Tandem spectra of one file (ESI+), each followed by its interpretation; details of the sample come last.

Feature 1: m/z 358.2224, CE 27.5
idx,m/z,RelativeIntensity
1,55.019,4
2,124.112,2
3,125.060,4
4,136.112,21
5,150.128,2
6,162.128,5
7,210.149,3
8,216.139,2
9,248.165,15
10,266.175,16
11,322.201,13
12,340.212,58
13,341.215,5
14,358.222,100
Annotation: C18H32NO6+; most likely C18H31NO6 as [M+H]+. No structure assigned.
Assigned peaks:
  358.222 = C18H32NO6+ precursor
  340.212 = C18H30NO5+ loss of H2O
  322.201 = C18H28NO4+ loss of 2 H2O
  266.175 = C15H24NO3+ loss of C3H8O3
  248.165 = C15H22NO2+
  210.149 = C12H20NO2+
  162.128 = C11H16N+
  150.128 = C10H16N+
  136.112 = C9H14N+
  125.060 = C7H9O2+
  55.019 = C3H3O+

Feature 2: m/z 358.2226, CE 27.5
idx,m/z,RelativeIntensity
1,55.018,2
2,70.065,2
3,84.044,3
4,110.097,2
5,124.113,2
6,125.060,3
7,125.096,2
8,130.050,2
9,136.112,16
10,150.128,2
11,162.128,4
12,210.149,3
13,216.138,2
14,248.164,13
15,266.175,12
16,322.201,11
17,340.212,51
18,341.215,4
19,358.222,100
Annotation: C18H32NO6+; most likely C18H31NO6 as [M+H]+. No structure assigned.
Assigned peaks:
  358.222 = C18H32NO6+ precursor
  340.212 = C18H30NO5+ loss of H2O
  322.201 = C18H28NO4+ loss of 2 H2O
  266.175 = C15H24NO3+ loss of C3H8O3
  248.164 = C15H22NO2+
  210.149 = C12H20NO2+
  162.128 = C11H16N+
  136.112 = C9H14N+
  125.060 = C7H9O2+
  124.113 = C8H14N+
  110.097 = C7H12N+
  84.044 = C4H6NO+
  55.018 = C3H3O+

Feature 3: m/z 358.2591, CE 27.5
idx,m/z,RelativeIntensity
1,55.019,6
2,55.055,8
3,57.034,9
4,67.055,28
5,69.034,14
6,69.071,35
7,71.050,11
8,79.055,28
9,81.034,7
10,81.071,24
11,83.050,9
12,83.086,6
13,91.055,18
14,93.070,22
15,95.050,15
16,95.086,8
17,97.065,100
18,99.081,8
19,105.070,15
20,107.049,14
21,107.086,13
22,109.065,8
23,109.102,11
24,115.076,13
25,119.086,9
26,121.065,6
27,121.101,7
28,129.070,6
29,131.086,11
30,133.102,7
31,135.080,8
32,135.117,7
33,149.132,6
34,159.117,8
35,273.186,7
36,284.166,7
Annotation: C19H36NO5+; most likely C19H32O5 as [M+NH4]+. No structure assigned.
Assigned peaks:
  273.186 = C18H25O2+ loss of CH11NO3
  159.117 = C12H15+
  149.132 = C11H17+
  135.117 = C10H15+
  135.080 = C9H11O+
  133.102 = C10H13+
  131.086 = C10H11+
  129.070 = C10H9+
  121.101 = C9H13+
  121.065 = C8H9O+
  119.086 = C9H11+
  115.076 = C6H11O2+
  109.102 = C8H13+
  109.065 = C7H9O+
  107.086 = C8H11+
  107.049 = C7H7O+
  105.070 = C8H9+
  99.081 = C6H11O+
  97.065 = C6H9O+
  95.086 = C7H11+
  95.050 = C6H7O+
  93.070 = C7H9+
  91.055 = C7H7+
  83.086 = C6H11+
  83.050 = C5H7O+
  81.071 = C6H9+
  81.034 = C5H5O+
  79.055 = C6H7+
  71.050 = C4H7O+
  69.071 = C5H9+
  69.034 = C4H5O+
  67.055 = C5H7+
  57.034 = C3H5O+
  55.055 = C4H7+
  55.019 = C3H3O+

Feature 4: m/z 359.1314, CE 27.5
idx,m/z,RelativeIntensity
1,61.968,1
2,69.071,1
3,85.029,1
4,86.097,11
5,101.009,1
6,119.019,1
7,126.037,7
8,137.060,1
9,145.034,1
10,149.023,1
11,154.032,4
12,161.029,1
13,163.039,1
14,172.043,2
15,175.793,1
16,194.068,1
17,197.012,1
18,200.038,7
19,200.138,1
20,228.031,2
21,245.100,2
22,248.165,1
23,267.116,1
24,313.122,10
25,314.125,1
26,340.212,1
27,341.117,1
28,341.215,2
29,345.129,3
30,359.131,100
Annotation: No confident match or formula.

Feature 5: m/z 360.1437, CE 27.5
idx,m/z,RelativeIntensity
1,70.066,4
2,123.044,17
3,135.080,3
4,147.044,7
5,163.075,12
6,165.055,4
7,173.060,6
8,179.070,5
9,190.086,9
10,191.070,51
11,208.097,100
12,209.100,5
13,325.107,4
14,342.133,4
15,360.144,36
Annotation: Composition C19H22NO6+; not identified further. Likely class: Flavonoids.
Assigned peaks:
  360.144 = C19H22NO6+ precursor
  342.133 = C19H20NO5+ loss of H2O
  325.107 = C19H17O5+ loss of H2O + NH3
  208.097 = C11H14NO3+
  191.070 = C11H11O3+
  190.086 = C11H12NO2+
  179.070 = C10H11O3+
  173.060 = C11H9O2+
  163.075 = C10H11O2+
  147.044 = C9H7O2+
  123.044 = C7H7O2+
  70.066 = C4H8N+

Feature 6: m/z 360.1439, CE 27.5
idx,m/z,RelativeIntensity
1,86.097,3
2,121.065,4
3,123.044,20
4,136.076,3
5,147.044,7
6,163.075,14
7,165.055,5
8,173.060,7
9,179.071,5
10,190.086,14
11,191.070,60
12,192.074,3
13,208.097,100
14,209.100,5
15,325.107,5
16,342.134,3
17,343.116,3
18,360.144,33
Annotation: Composition C19H22NO6+; not identified further. Likely class: Flavonoids.
Assigned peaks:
  360.144 = C19H22NO6+ precursor
  325.107 = C19H17O5+ loss of H2O + NH3
  208.097 = C11H14NO3+
  191.070 = C11H11O3+
  190.086 = C11H12NO2+
  179.071 = C10H11O3+
  173.060 = C11H9O2+
  165.055 = C9H9O3+
  163.075 = C10H11O2+
  147.044 = C9H7O2+
  123.044 = C7H7O2+

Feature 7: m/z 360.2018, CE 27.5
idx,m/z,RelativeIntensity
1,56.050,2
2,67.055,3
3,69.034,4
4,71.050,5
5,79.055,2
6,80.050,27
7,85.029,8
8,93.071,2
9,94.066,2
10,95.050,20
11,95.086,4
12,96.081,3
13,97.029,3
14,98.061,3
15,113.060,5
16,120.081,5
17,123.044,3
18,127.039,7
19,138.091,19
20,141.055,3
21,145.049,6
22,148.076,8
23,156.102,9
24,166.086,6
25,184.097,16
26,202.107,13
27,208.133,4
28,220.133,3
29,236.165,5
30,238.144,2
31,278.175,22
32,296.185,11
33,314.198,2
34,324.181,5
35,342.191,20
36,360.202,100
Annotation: C17H30NO7+; most likely C17H29NO7 as [M+H]+. No structure assigned.
Assigned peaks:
  360.202 = C17H30NO7+ precursor
  342.191 = C17H28NO6+ loss of H2O
  324.181 = C17H26NO5+ loss of 2 H2O
  296.185 = C16H26NO4+ loss of CH2O2 + H2O
  278.175 = C16H24NO3+ loss of CH6O4
  238.144 = C13H20NO3+
  236.165 = C14H22NO2+
  208.133 = C12H18NO2+
  202.107 = C9H16NO4+
  184.097 = C9H14NO3+
  166.086 = C9H12NO2+
  156.102 = C8H14NO2+
  148.076 = C9H10NO+
  145.049 = C6H9O4+
  141.055 = C7H9O3+
  138.091 = C8H12NO+
  127.039 = C6H7O3+
  123.044 = C7H7O2+
  120.081 = C8H10N+
  113.060 = C6H9O2+
  98.061 = C5H8NO+
  97.029 = C5H5O2+
  96.081 = C6H10N+
  95.086 = C7H11+
  95.050 = C6H7O+
  94.066 = C6H8N+
  93.071 = C7H9+
  85.029 = C4H5O2+
  80.050 = C5H6N+
  79.055 = C6H7+
  71.050 = C4H7O+
  69.034 = C4H5O+
  67.055 = C5H7+
  56.050 = C3H6N+

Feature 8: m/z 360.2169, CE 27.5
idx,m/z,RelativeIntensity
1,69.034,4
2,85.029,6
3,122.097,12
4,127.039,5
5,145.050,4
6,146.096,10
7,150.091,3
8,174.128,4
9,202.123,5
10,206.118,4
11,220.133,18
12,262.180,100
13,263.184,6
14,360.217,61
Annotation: Composition C21H30NO4+; not identified further.
Assigned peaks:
  360.217 = C21H30NO4+ precursor
  262.180 = C16H24NO2+ loss of C5H6O2
  220.133 = C13H18NO2+
  202.123 = C13H16NO+
  146.096 = C10H12N+
  145.050 = C6H9O4+
  127.039 = C6H7O3+
  122.097 = C8H12N+
  85.029 = C4H5O2+

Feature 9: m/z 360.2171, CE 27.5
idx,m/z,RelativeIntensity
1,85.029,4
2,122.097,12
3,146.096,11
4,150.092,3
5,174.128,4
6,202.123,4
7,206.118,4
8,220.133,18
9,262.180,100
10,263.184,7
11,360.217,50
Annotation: Composition C21H30NO4+; not identified further.
Assigned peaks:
  360.217 = C21H30NO4+ precursor
  262.180 = C16H24NO2+ loss of C5H6O2
  220.133 = C13H18NO2+
  202.123 = C13H16NO+
  146.096 = C10H12N+
  122.097 = C8H12N+

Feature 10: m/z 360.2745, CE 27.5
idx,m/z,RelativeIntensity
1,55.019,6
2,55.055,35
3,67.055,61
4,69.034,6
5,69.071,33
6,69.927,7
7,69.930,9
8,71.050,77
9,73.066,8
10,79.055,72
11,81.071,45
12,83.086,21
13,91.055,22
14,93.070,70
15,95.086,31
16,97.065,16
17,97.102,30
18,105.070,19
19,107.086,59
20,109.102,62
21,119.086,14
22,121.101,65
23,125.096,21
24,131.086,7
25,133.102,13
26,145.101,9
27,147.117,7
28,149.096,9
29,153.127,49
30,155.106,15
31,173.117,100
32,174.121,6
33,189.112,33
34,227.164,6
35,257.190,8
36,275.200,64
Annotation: C19H38NO5+; most likely C19H34O5 as [M+NH4]+. No structure assigned. Likely class: Fatty Acyls.
Assigned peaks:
  275.200 = C18H27O2+ loss of CH11NO3
  257.190 = C18H25O+
  227.164 = C13H23O3+
  189.112 = C9H17O4+
  173.117 = C9H17O3+
  155.106 = C9H15O2+
  153.127 = C10H17O+
  149.096 = C10H13O+
  147.117 = C11H15+
  145.101 = C11H13+
  133.102 = C10H13+
  131.086 = C10H11+
  125.096 = C8H13O+
  121.101 = C9H13+
  119.086 = C9H11+
  109.102 = C8H13+
  107.086 = C8H11+
  105.070 = C8H9+
  97.102 = C7H13+
  97.065 = C6H9O+
  95.086 = C7H11+
  93.070 = C7H9+
  91.055 = C7H7+
  83.086 = C6H11+
  81.071 = C6H9+
  79.055 = C6H7+
  73.066 = C4H9O+
  71.050 = C4H7O+
  69.071 = C5H9+
  69.034 = C4H5O+
  67.055 = C5H7+
  55.055 = C4H7+
  55.019 = C3H3O+

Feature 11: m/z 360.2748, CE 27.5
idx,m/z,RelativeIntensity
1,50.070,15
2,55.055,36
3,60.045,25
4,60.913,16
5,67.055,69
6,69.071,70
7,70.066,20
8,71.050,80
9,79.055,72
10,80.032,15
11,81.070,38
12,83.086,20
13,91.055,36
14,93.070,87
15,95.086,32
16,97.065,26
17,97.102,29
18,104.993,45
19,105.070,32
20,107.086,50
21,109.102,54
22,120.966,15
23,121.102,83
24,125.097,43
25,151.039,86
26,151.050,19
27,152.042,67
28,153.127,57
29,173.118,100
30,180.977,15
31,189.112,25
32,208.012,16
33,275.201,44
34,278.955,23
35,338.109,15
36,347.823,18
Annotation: Composition C19H38NO5+; not identified further.
Assigned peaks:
  275.201 = C18H27O2+ loss of CH11NO3
  189.112 = C9H17O4+
  173.118 = C9H17O3+
  153.127 = C10H17O+
  151.039 = C8H7O3+
  125.097 = C8H13O+
  121.102 = C9H13+
  109.102 = C8H13+
  107.086 = C8H11+
  105.070 = C8H9+
  97.102 = C7H13+
  97.065 = C6H9O+
  95.086 = C7H11+
  93.070 = C7H9+
  91.055 = C7H7+
  83.086 = C6H11+
  81.070 = C6H9+
  79.055 = C6H7+
  71.050 = C4H7O+
  69.071 = C5H9+
  67.055 = C5H7+
  55.055 = C4H7+

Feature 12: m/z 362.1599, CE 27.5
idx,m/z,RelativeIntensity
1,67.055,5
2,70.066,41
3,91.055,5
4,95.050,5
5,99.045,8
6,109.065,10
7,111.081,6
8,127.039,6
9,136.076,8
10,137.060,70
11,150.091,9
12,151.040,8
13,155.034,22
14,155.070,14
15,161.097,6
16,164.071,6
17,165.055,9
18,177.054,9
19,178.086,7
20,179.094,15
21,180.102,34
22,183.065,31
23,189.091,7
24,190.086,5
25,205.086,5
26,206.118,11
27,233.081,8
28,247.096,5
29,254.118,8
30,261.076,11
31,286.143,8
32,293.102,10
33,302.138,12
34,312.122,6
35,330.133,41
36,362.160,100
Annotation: C19H24NO6+; most likely C19H23NO6 as [M+H]+. No structure assigned.
Assigned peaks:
  362.160 = C19H24NO6+ precursor
  330.133 = C18H20NO5+ loss of CH4O
  312.122 = C18H18NO4+ loss of CH6O2
  302.138 = C17H20NO4+ loss of C2H4O2
  293.102 = C15H17O6+ loss of C4H7N
  286.143 = C17H20NO3+ loss of C2H4O3
  261.076 = C14H13O5+
  254.118 = C16H16NO2+
  247.096 = C14H15O4+
  233.081 = C13H13O4+
  206.118 = C12H16NO2+
  205.086 = C12H13O3+
  190.086 = C11H12NO2+
  189.091 = C12H13O2+
  183.065 = C9H11O4+
  180.102 = C10H14NO2+
  179.094 = C10H13NO2+•
  178.086 = C10H12NO2+
  177.054 = C10H9O3+
  165.055 = C9H9O3+
  164.071 = C9H10NO2+
  161.097 = C11H13O+
  155.070 = C8H11O3+
  155.034 = C7H7O4+
  151.040 = C8H7O3+
  150.091 = C9H12NO+
  137.060 = C8H9O2+
  136.076 = C8H10NO+
  127.039 = C6H7O3+
  111.081 = C7H11O+
  109.065 = C7H9O+
  99.045 = C5H7O2+
  95.050 = C6H7O+
  91.055 = C7H7+
  70.066 = C4H8N+
  67.055 = C5H7+
Chance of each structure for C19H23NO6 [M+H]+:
  COC1=C(C)C(=O)OC1=C1OC23CCCN4C(=O)CCC(O2)C4C3C1C: 0.42
  COC1=C(C)C(=O)OC1=C1OC23OC4CC(C2C1C)N1CCC3C41CO: 0.17
  something else: 0.41

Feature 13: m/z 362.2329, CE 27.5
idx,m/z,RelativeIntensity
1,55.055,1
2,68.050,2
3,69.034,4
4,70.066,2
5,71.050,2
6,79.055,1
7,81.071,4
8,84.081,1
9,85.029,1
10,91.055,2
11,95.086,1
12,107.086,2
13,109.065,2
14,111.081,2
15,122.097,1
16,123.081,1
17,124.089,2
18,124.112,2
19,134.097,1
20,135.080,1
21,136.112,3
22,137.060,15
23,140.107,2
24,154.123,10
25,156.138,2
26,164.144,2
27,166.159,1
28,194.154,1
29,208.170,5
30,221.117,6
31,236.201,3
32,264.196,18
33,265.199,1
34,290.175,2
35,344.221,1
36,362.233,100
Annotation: C21H32NO4+; most likely C21H31NO4 as [M+H]+. No structure assigned.
Assigned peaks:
  362.233 = C21H32NO4+ precursor
  344.221 = C21H30NO3+ loss of H2O
  290.175 = C17H24NO3+ loss of C4H8O
  264.196 = C16H26NO2+ loss of C5H6O2
  236.201 = C15H26NO+
  221.117 = C13H17O3+
  208.170 = C13H22NO+
  194.154 = C12H20NO+
  166.159 = C11H20N+
  164.144 = C11H18N+
  156.138 = C9H18NO+
  154.123 = C9H16NO+
  140.107 = C8H14NO+
  137.060 = C8H9O2+
  136.112 = C9H14N+
  135.080 = C9H11O+
  134.097 = C9H12N+
  124.112 = C8H14N+
  123.081 = C8H11O+
  122.097 = C8H12N+
  111.081 = C7H11O+
  109.065 = C7H9O+
  107.086 = C8H11+
  95.086 = C7H11+
  91.055 = C7H7+
  85.029 = C4H5O2+
  84.081 = C5H10N+
  81.071 = C6H9+
  79.055 = C6H7+
  71.050 = C4H7O+
  70.066 = C4H8N+
  69.034 = C4H5O+
  68.050 = C4H6N+
  55.055 = C4H7+

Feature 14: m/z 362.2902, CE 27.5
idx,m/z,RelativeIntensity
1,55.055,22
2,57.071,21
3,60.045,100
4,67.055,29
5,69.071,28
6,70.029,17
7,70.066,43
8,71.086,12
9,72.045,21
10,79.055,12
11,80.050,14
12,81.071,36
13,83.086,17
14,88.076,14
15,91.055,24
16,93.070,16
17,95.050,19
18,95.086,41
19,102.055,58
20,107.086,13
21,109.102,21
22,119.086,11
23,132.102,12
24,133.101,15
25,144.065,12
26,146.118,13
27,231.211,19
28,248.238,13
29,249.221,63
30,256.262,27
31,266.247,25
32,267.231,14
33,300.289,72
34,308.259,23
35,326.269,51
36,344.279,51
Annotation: C19H40NO5+; most likely C19H39NO5 as [M+H]+. No structure assigned.
Assigned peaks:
  344.279 = C19H38NO4+ loss of H2O
  326.269 = C19H36NO3+ loss of 2 H2O
  308.259 = C19H34NO2+ loss of 3 H2O
  300.289 = C18H38NO2+ loss of CH2O3
  267.231 = C17H31O2+ loss of C2H9NO3
  266.247 = C17H32NO+ loss of C2H8O4
  249.221 = C17H29O+
  248.238 = C17H30N+
  231.211 = C17H27+
  146.118 = C7H16NO2+
  144.065 = C6H10NO3+
  133.101 = C10H13+
  132.102 = C6H14NO2+
  119.086 = C9H11+
  109.102 = C8H13+
  107.086 = C8H11+
  102.055 = C4H8NO2+
  95.086 = C7H11+
  95.050 = C6H7O+
  93.070 = C7H9+
  91.055 = C7H7+
  88.076 = C4H10NO+
  83.086 = C6H11+
  81.071 = C6H9+
  80.050 = C5H6N+
  79.055 = C6H7+
  72.045 = C3H6NO+
  71.086 = C5H11+
  70.066 = C4H8N+
  70.029 = C3H4NO+
  69.071 = C5H9+
  67.055 = C5H7+
  60.045 = C2H6NO+
  57.071 = C4H9+
  55.055 = C4H7+

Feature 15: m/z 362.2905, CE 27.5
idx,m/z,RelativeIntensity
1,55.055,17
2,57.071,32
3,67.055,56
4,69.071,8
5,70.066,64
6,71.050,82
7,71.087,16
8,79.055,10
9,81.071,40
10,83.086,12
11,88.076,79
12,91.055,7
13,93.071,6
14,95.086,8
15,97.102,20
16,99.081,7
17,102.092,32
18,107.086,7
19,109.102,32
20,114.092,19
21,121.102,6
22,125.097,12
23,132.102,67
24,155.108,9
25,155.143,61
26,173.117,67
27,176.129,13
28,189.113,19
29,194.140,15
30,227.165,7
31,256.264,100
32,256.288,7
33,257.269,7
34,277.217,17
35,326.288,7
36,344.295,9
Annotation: Composition C19H40NO5+; not identified further.
Assigned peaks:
  277.217 = C18H29O2+ loss of CH11NO3
  256.264 = C16H34NO+
  176.129 = C8H18NO3+
  173.117 = C9H17O3+
  155.143 = C10H19O+
  155.108 = C9H15O2+
  125.097 = C8H13O+
  121.102 = C9H13+
  109.102 = C8H13+
  107.086 = C8H11+
  99.081 = C6H11O+
  97.102 = C7H13+
  95.086 = C7H11+
  91.055 = C7H7+
  83.086 = C6H11+
  81.071 = C6H9+
  79.055 = C6H7+
  71.087 = C5H11+
  71.050 = C4H7O+
  69.071 = C5H9+
  67.055 = C5H7+
  57.071 = C4H9+
  55.055 = C4H7+

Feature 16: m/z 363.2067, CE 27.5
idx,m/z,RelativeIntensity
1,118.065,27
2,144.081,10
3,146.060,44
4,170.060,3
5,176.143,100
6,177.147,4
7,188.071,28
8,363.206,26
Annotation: Best ion formula, uncertain: C23H27N2O2+.
Assigned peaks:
  363.206 = C23H27N2O2+ precursor
  188.071 = C11H10NO2+
  176.143 = C12H18N+
  146.060 = C9H8NO+
  144.081 = C10H10N+
  118.065 = C8H8N+

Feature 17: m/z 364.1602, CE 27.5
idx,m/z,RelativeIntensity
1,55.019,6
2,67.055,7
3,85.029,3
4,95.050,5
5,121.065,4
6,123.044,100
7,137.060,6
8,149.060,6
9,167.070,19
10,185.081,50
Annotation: C15H26NO9+; most likely C15H22O9 as [M+NH4]+. No structure assigned.
Assigned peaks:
  185.081 = C9H13O4+
  167.070 = C9H11O3+
  149.060 = C9H9O2+
  137.060 = C8H9O2+
  123.044 = C7H7O2+
  95.050 = C6H7O+
  67.055 = C5H7+
  55.019 = C3H3O+
Chance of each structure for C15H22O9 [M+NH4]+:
  OCC1OC(OC2OC=CC3CC4OC4(CO)C32)C(O)C(O)C1O: 0.17
  OCC1OC(OC2OC3CC4C5OC5C(CO3)C24)C(O)C(O)C1O: 0.09
  something else: 0.74

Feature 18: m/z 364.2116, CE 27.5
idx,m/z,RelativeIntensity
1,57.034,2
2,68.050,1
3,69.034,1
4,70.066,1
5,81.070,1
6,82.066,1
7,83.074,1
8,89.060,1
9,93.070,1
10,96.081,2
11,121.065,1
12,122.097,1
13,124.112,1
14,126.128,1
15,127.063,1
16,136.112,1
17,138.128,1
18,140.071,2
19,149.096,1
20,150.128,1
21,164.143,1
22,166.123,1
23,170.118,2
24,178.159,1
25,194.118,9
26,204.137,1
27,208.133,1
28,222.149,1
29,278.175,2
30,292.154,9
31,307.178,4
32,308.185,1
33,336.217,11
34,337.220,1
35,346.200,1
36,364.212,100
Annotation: C20H30NO5+; most likely C20H29NO5 as [M+H]+. No structure assigned.
Assigned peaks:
  364.212 = C20H30NO5+ precursor
  336.217 = C19H30NO4+ loss of CO
  308.185 = C17H26NO4+ loss of C3H4O
  307.178 = C17H25NO4+•
  292.154 = C16H22NO4+ loss of C4H8O
  278.175 = C16H24NO3+ loss of C4H6O2
  222.149 = C13H20NO2+
  208.133 = C12H18NO2+
  194.118 = C11H16NO2+
  178.159 = C12H20N+
  170.118 = C9H16NO2+
  166.123 = C10H16NO+
  164.143 = C11H18N+
  150.128 = C10H16N+
  149.096 = C10H13O+
  140.071 = C7H10NO2+
  138.128 = C9H16N+
  136.112 = C9H14N+
  126.128 = C8H16N+
  124.112 = C8H14N+
  122.097 = C8H12N+
  121.065 = C8H9O+
  96.081 = C6H10N+
  93.070 = C7H9+
  82.066 = C5H8N+
  81.070 = C6H9+
  70.066 = C4H8N+
  69.034 = C4H5O+
  68.050 = C4H6N+
  57.034 = C3H5O+

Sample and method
Species named by the depositors: Stemona japonica
Acquired on: Q Exactive
Dataset: Reference metabolome of Stemona japonica, several tissues, redundant spectra removed
